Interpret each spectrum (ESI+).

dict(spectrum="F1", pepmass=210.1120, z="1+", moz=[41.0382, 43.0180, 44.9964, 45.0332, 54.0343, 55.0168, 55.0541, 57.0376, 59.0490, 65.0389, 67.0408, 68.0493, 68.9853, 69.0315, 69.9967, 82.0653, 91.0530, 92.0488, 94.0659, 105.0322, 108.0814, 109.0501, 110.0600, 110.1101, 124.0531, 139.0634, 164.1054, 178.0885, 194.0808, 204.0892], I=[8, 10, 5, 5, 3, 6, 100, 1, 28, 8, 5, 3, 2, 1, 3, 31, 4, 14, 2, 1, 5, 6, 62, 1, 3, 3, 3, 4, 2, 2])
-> Likely formula C11H15NO3 ([M+H]+, ion C11H16NO3+). Elutes at 1.7 min.
Candidates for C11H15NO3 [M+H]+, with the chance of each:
- 5-[(2-methyl-3-pyridinyl)oxy]pentanoic acid, Cc1ncccc1OCCCCC(=O)O, p=28%
- something else, p=72%
Assigned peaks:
- 110.0600 C6H8NO+ loss of C5H8O2
- 108.0814 C7H10N+ loss of C4H6O3
- 92.0488 C6H6N+ loss of C5H10O3
- 82.0653 C5H8N+ loss of C6H8O3
- 65.0389 C5H5+ loss of C6H11NO3
- 59.0490 C3H7O+ loss of C8H9NO2
- 55.0541 C4H7+ loss of C7H9NO3
- 55.0168 C3H3O+ loss of C8H13NO2
- 45.0332 C2H5O+ loss of C9H11NO2
- 44.9964 CHO2+ loss of C10H15NO
- 43.0180 C2H3O+ loss of C9H13NO2
- 41.0382 C3H5+ loss of C8H11NO3

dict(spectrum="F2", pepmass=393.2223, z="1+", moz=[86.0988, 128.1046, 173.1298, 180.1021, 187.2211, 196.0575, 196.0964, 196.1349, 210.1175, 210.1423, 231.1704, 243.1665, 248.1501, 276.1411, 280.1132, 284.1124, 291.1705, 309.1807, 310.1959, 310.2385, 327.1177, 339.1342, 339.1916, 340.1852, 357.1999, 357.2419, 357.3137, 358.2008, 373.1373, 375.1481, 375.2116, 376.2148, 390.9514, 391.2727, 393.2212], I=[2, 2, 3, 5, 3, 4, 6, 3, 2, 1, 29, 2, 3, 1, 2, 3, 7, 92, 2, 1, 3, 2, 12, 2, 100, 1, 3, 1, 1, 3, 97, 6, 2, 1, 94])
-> Likely formula C17H32N2O8 ([M+H]+, ion C17H33N2O8+). Elutes at 1.7 min.
Assigned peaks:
- 393.2212 C17H33N2O8+ (precursor)
- 375.2116 C17H31N2O7+ loss of H2O
- 357.1999 C17H29N2O6+ loss of 2 H2O
- 339.1916 C17H27N2O5+ loss of 3 H2O
- 309.1807 C16H25N2O4+ loss of CH8O4
- 291.1705 C16H23N2O3+ loss of CH10O5
- 231.1704 C11H23N2O3+ loss of C6H10O5
- 196.0964 C10H14NO3+ loss of C7H19NO5
- 180.1021 C10H14NO2+

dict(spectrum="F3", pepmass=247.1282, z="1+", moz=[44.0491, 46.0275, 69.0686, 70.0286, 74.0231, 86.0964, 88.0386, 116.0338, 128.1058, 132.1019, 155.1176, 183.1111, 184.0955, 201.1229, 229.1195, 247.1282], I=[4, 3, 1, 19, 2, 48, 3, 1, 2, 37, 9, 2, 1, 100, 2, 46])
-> Likely formula C10H18N2O5 ([M+H]+, ion C10H19N2O5+). Elutes at 1.7 min.
Candidates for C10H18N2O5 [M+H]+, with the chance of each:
- beta-Aspartylleucine, CC(C)CC(NC(=O)CC(N)C(=O)O)C(=O)O, p=43%
- Asp-Ile, CCC(C)C(NC(=O)C(N)CC(=O)O)C(=O)O, p=3%
- something else, p=54%
Assigned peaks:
- 247.1282 C10H19N2O5+ (precursor)
- 201.1229 C9H17N2O3+ loss of CH2O2
- 155.1176 C8H15N2O+ loss of C2H4O4
- 132.1019 C6H14NO2+ loss of C4H5NO3
- 86.0964 C5H12N+ loss of C5H7NO5
- 70.0286 C3H4NO+ loss of C7H15NO4
- 44.0491 C2H6N+

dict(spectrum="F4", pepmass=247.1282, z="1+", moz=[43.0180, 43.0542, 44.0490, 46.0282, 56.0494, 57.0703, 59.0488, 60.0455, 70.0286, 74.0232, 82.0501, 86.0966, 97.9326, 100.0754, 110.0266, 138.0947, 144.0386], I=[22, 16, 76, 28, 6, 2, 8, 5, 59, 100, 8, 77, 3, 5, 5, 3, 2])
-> Likely formula C10H18N2O5 ([M+H]+, ion C10H19N2O5+). Class: Carboxylic acids and derivatives. Elutes at 1.7 min.
Candidates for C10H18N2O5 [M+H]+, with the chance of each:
- beta-Aspartylleucine, CC(C)CC(NC(=O)CC(N)C(=O)O)C(=O)O, p=38%
- Leu-Asp, CC(C)CC(N)C(=O)NC(CC(=O)O)C(=O)O, p=4%
- something else, p=58%
Assigned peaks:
- 100.0754 C5H10NO+ loss of C5H9NO4
- 86.0966 C5H12N+ loss of C5H7NO5
- 74.0232 C2H4NO2+ loss of C8H15NO3
- 70.0286 C3H4NO+ loss of C7H15NO4
- 59.0488 C3H7O+ loss of C7H12N2O4
- 56.0494 C3H6N+ loss of C7H13NO5
- 46.0282 CH4NO+
- 44.0490 C2H6N+
- 43.0542 C3H7+
- 43.0180 C2H3O+

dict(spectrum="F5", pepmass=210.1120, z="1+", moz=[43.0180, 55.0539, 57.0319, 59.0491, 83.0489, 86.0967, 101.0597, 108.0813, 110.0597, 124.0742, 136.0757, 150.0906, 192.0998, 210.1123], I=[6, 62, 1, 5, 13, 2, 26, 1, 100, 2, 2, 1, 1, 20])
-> Ion formula C11H16NO3+; adduct and structure open. Elutes at 1.7 min.
Candidates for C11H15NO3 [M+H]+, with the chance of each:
- 5-(4-methyl-2-oxo-1-pyridinyl)pentanoic acid, Cc1ccn(CCCCC(=O)O)c(=O)c1, p=6%
- 5-(3-methyl-2-oxo-1-pyridinyl)pentanoic acid, Cc1cccn(CCCCC(=O)O)c1=O, p=4%
- something else, p=90%
Assigned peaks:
- 210.1123 C11H16NO3+ (precursor)
- 110.0597 C6H8NO+ loss of C5H8O2
- 101.0597 C5H9O2+ loss of C6H7NO
- 83.0489 C5H7O+ loss of C6H9NO2
- 59.0491 C3H7O+ loss of C8H9NO2
- 55.0539 C4H7+ loss of C7H9NO3
- 43.0180 C2H3O+ loss of C9H13NO2

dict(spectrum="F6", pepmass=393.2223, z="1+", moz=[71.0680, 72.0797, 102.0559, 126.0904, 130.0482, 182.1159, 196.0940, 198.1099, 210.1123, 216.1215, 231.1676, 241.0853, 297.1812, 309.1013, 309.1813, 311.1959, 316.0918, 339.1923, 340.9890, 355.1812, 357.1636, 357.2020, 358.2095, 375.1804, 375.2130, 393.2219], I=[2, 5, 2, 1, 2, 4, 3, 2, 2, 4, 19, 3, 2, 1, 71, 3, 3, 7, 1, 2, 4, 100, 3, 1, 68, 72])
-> Likely formula C17H32N2O8 ([M+H]+, ion C17H33N2O8+). Elutes at 1.7 min.
Assigned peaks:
- 393.2219 C17H33N2O8+ (precursor)
- 375.2130 C17H31N2O7+ loss of H2O
- 357.2020 C17H29N2O6+ loss of 2 H2O
- 339.1923 C17H27N2O5+ loss of 3 H2O
- 309.1813 C16H25N2O4+ loss of CH8O4
- 216.1215 C10H18NO4+ loss of C7H15NO4
- 182.1159 C10H16NO2+
- 72.0797 C4H10N+

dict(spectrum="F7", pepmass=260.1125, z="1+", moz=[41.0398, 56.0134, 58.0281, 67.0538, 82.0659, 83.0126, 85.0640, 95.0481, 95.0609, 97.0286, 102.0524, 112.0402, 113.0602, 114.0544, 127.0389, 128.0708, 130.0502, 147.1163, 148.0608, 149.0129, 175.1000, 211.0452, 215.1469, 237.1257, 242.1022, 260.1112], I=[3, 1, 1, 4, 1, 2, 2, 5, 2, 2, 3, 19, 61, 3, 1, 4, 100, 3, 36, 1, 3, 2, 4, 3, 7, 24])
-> Likely formula C11H17NO6 ([M+H]+, ion C11H18NO6+). Elutes at 1.7 min.
Assigned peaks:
- 260.1112 C11H18NO6+ (precursor)
- 242.1022 C11H16NO5+ loss of H2O
- 148.0608 C5H10NO4+ loss of C6H8O2
- 130.0502 C5H8NO3+ loss of C6H10O3
- 113.0602 C6H9O2+ loss of C5H9NO4
- 95.0481 C6H7O+ loss of C5H11NO5

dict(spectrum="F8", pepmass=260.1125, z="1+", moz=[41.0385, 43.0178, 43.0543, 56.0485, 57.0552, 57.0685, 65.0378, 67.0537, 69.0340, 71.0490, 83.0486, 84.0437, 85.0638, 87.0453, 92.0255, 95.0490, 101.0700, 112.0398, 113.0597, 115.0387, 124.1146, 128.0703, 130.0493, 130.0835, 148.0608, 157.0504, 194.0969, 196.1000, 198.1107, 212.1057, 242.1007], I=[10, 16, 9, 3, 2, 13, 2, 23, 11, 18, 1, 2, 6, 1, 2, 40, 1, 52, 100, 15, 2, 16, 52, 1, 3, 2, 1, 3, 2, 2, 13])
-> Best ion formula, uncertain: C11H18NO6+. Elutes at 1.8 min.
Assigned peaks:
- 242.1007 C11H16NO5+ loss of H2O
- 130.0493 C5H8NO3+ loss of C6H10O3
- 128.0703 C6H10NO2+ loss of C5H8O4
- 115.0387 C5H7O3+ loss of C6H11NO3
- 113.0597 C6H9O2+ loss of C5H9NO4
- 112.0398 C5H6NO2+ loss of C6H12O4
- 95.0490 C6H7O+ loss of C5H11NO5
- 85.0638 C5H9O+ loss of C6H9NO5
- 71.0490 C4H7O+ loss of C7H11NO5
- 69.0340 C4H5O+ loss of C7H13NO5
- 67.0537 C5H7+ loss of C6H11NO6
- 43.0543 C3H7+
- 43.0178 C2H3O+
- 41.0385 C3H5+

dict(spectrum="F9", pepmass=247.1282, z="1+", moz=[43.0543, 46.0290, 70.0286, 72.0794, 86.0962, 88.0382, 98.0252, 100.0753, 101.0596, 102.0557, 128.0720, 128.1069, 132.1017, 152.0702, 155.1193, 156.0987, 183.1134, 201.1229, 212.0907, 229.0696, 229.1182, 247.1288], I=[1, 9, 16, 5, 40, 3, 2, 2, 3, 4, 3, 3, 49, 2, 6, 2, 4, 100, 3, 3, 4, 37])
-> Likely formula C10H18N2O5 ([M+H]+, ion C10H19N2O5+). Elutes at 1.8 min.
Candidates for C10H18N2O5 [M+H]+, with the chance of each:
- beta-Aspartylleucine, CC(C)CC(NC(=O)CC(N)C(=O)O)C(=O)O, p=43%
- Asp-Ile, CCC(C)C(NC(=O)C(N)CC(=O)O)C(=O)O, p=3%
- something else, p=54%
Assigned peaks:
- 247.1288 C10H19N2O5+ (precursor)
- 201.1229 C9H17N2O3+ loss of CH2O2
- 132.1017 C6H14NO2+ loss of C4H5NO3
- 86.0962 C5H12N+ loss of C5H7NO5
- 70.0286 C3H4NO+ loss of C7H15NO4
- 46.0290 CH4NO+

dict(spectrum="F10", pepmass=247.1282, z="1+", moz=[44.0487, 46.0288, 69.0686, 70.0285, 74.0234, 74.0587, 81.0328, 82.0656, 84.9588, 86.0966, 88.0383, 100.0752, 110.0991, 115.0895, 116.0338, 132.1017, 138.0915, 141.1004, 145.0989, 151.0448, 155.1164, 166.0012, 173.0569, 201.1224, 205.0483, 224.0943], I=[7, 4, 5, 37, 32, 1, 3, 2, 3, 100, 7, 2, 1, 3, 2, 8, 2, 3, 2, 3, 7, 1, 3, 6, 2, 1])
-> Likely formula C10H18N2O5 ([M+H]+, ion C10H19N2O5+). Elutes at 1.8 min.
Candidates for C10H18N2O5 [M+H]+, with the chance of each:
- beta-Aspartylleucine, CC(C)CC(NC(=O)CC(N)C(=O)O)C(=O)O, p=43%
- Asp-Ile, CCC(C)C(NC(=O)C(N)CC(=O)O)C(=O)O, p=3%
- something else, p=54%
Assigned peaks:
- 201.1224 C9H17N2O3+ loss of CH2O2
- 155.1164 C8H15N2O+ loss of C2H4O4
- 132.1017 C6H14NO2+ loss of C4H5NO3
- 88.0383 C3H6NO2+ loss of C7H13NO3
- 86.0966 C5H12N+ loss of C5H7NO5
- 74.0234 C2H4NO2+ loss of C8H15NO3
- 70.0285 C3H4NO+ loss of C7H15NO4
- 69.0686 C5H9+ loss of C5H10N2O5
- 46.0288 CH4NO+
- 44.0487 C2H6N+

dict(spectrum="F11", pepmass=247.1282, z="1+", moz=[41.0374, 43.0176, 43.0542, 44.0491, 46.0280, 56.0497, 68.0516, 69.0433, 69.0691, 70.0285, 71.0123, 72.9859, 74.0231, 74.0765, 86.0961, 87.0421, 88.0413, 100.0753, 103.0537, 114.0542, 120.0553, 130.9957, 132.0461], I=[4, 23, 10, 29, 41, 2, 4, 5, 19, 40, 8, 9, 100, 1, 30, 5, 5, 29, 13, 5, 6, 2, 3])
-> Likely formula C10H18N2O5 ([M+H]+, ion C10H19N2O5+). Elutes at 1.8 min.
Candidates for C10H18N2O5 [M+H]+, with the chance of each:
- beta-Aspartylleucine, CC(C)CC(NC(=O)CC(N)C(=O)O)C(=O)O, p=38%
- Leu-Asp, CC(C)CC(N)C(=O)NC(CC(=O)O)C(=O)O, p=4%
- something else, p=58%
Assigned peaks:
- 114.0542 C5H8NO2+ loss of C5H11NO3
- 103.0537 C8H7+ loss of C2H12N2O5
- 100.0753 C5H10NO+ loss of C5H9NO4
- 86.0961 C5H12N+ loss of C5H7NO5
- 74.0231 C2H4NO2+ loss of C8H15NO3
- 71.0123 C3H3O2+ loss of C7H16N2O3
- 70.0285 C3H4NO+ loss of C7H15NO4
- 69.0691 C5H9+ loss of C5H10N2O5
- 46.0280 CH4NO+
- 44.0491 C2H6N+
- 43.0542 C3H7+
- 43.0176 C2H3O+
- 41.0374 C3H5+

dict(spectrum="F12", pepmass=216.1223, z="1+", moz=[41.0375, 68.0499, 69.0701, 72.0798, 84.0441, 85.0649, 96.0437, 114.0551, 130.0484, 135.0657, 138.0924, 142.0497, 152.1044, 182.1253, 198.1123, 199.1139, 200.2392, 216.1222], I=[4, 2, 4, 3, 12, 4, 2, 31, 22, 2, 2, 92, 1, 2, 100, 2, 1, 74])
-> Likely formula C10H17NO4 ([M+H]+, ion C10H18NO4+). Elutes at 1.8 min.
Candidates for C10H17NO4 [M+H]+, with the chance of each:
- CC(C)(O)CCN1C(=O)CCC1C(=O)O, p=24%
- 1-(5-hydroxypentyl)-5-oxopyrrolidine-2-carboxylic acid, O=C(O)C1CCC(=O)N1CCCCCO, p=6%
- something else, p=70%
Assigned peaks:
- 216.1222 C10H18NO4+ (precursor)
- 198.1123 C10H16NO3+ loss of H2O
- 142.0497 C6H8NO3+ loss of C4H10O
- 114.0551 C5H8NO2+ loss of C5H10O2
- 85.0649 C5H9O+ loss of C5H9NO3
- 84.0441 C4H6NO+ loss of C6H12O3
- 41.0375 C3H5+ loss of C7H13NO4

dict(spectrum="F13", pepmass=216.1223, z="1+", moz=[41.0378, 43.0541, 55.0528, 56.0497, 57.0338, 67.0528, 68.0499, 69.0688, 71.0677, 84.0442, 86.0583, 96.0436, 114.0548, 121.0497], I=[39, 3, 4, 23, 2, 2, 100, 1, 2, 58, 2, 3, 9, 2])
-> Likely formula C10H17NO4 ([M+H]+, ion C10H18NO4+). Class: Carboxylic acids and derivatives. Elutes at 1.8 min.
Candidates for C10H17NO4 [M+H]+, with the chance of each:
- 1-(5-hydroxypentyl)-5-oxopyrrolidine-2-carboxylic acid, O=C(O)C1CCC(=O)N1CCCCCO, p=35%
- CC(C)(O)CCN1C(=O)CCC1C(=O)O, p=3%
- something else, p=62%
Assigned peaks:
- 114.0548 C5H8NO2+ loss of C5H10O2
- 84.0442 C4H6NO+ loss of C6H12O3
- 68.0499 C4H6N+ loss of C6H12O4
- 56.0497 C3H6N+ loss of C7H12O4
- 41.0378 C3H5+ loss of C7H13NO4

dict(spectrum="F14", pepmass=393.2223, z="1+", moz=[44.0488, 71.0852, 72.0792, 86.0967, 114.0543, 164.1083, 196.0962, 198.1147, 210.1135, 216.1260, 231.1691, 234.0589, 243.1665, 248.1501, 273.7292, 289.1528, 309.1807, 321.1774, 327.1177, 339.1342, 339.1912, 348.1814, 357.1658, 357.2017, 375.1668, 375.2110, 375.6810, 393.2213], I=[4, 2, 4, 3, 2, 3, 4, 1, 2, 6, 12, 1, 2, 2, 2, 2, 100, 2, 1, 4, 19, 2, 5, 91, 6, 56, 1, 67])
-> Likely formula C17H32N2O8 ([M+H]+, ion C17H33N2O8+). Elutes at 1.8 min.
Assigned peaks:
- 393.2213 C17H33N2O8+ (precursor)
- 375.2110 C17H31N2O7+ loss of H2O
- 357.2017 C17H29N2O6+ loss of 2 H2O
- 339.1912 C17H27N2O5+ loss of 3 H2O
- 309.1807 C16H25N2O4+ loss of CH8O4
- 231.1691 C11H23N2O3+ loss of C6H10O5
- 196.0962 C10H14NO3+ loss of C7H19NO5

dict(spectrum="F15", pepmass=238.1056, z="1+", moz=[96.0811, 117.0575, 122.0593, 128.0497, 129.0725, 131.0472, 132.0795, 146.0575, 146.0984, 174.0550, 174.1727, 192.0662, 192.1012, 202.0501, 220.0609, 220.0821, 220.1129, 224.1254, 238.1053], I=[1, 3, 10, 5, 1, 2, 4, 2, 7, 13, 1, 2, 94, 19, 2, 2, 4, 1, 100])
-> Likely formula C12H15NO4 ([M+H]+, ion C12H16NO4+). Elutes at 1.8 min.
Assigned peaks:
- 238.1053 C12H16NO4+ (precursor)
- 192.1012 C11H14NO2+ loss of CH2O2
- 174.0550 C10H8NO2+ loss of C2H8O2
- 132.0795 C9H10N+ loss of C3H6O4
- 128.0497 C9H6N+ loss of C3H10O4
- 122.0593 C7H8NO+ loss of C5H8O3

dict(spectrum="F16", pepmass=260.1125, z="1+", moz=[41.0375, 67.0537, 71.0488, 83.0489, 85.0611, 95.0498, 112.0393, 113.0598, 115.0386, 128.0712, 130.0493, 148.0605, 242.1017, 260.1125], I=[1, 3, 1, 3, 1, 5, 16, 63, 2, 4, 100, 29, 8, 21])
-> Likely formula C11H17NO6 ([M+H]+, ion C11H18NO6+). Elutes at 1.8 min.
Assigned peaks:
- 260.1125 C11H18NO6+ (precursor)
- 242.1017 C11H16NO5+ loss of H2O
- 148.0605 C5H10NO4+ loss of C6H8O2
- 130.0493 C5H8NO3+ loss of C6H10O3
- 128.0712 C6H10NO2+ loss of C5H8O4
- 113.0598 C6H9O2+ loss of C5H9NO4
- 112.0393 C5H6NO2+ loss of C6H12O4
- 95.0498 C6H7O+ loss of C5H11NO5

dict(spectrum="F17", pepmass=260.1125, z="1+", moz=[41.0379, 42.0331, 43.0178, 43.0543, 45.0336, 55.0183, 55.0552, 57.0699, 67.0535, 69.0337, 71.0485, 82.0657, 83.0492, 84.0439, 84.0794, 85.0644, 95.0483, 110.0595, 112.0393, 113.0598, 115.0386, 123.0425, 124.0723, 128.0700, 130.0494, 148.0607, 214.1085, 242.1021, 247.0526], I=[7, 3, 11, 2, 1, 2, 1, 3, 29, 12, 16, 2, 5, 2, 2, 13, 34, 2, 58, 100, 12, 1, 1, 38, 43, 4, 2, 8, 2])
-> Best ion formula, uncertain: C11H18NO6+. Elutes at 1.8 min.
Assigned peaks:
- 242.1021 C11H16NO5+ loss of H2O
- 148.0607 C5H10NO4+ loss of C6H8O2
- 130.0494 C5H8NO3+ loss of C6H10O3
- 128.0700 C6H10NO2+ loss of C5H8O4
- 115.0386 C5H7O3+ loss of C6H11NO3
- 113.0598 C6H9O2+ loss of C5H9NO4
- 112.0393 C5H6NO2+ loss of C6H12O4
- 95.0483 C6H7O+ loss of C5H11NO5
- 85.0644 C5H9O+ loss of C6H9NO5
- 83.0492 C5H7O+ loss of C6H11NO5
- 71.0485 C4H7O+ loss of C7H11NO5
- 69.0337 C4H5O+ loss of C7H13NO5
- 67.0535 C5H7+ loss of C6H11NO6
- 43.0178 C2H3O+
- 41.0379 C3H5+

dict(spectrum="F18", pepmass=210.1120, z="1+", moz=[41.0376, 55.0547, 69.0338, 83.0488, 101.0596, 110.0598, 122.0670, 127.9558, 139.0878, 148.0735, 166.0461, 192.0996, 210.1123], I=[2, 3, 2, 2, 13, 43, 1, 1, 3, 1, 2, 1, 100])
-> Ion formula C11H16NO3+; adduct and structure open. Elutes at 1.8 min.
Candidates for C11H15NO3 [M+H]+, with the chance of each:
- 5-(4-methyl-2-oxo-1-pyridinyl)pentanoic acid, Cc1ccn(CCCCC(=O)O)c(=O)c1, p=6%
- 5-(3-methyl-2-oxo-1-pyridinyl)pentanoic acid, Cc1cccn(CCCCC(=O)O)c1=O, p=4%
- something else, p=90%
Assigned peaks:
- 210.1123 C11H16NO3+ (precursor)
- 110.0598 C6H8NO+ loss of C5H8O2
- 101.0596 C5H9O2+ loss of C6H7NO
- 83.0488 C5H7O+ loss of C6H9NO2
- 55.0547 C4H7+ loss of C7H9NO3

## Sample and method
Sample origin: Penicillium atrosanguineum
Mass spectrometer: 6545 Q-TOF LC/MS
Preparation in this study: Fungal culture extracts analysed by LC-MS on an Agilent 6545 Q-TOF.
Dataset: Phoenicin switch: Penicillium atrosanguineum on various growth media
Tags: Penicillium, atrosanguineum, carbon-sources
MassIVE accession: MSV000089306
